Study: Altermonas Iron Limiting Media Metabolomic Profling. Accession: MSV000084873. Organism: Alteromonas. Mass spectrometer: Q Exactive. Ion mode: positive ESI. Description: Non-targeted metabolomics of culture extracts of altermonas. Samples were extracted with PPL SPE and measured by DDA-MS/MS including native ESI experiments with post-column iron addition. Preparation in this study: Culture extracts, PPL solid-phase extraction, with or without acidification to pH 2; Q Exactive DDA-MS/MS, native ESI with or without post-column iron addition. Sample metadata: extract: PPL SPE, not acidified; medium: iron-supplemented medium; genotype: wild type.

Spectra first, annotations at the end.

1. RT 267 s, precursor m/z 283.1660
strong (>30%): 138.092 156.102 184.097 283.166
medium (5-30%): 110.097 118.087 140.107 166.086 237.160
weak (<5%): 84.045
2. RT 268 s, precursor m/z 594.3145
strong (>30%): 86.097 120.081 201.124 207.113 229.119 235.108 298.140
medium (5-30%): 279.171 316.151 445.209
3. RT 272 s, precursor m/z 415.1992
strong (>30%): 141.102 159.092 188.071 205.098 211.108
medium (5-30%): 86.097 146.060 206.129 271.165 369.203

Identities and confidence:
1 (283.1660): Ion formula probably C14H23N2O4+. This ion alone may not settle the call.
2 (594.3145): Fragments: 207.113 C11H15N2O2+, 201.124 C9H17N2O3+. Ion C28H44N5O9+, likely [M+H]+ of C28H43N5O9; structure open. Class: Polypeptides.
3 (415.1992): Ion C21H27N4O5+, likely [M+H]+ of C21H26N4O5; structure open.
Ranked candidates for C21H26N4O5 [M+H]+: CC(C)CC1NC(=O)C(CC(=O)NC(Cc2c[nH]c3ccccc23)C(=O)O)NC1=O (in silico) (13%); other (87%)
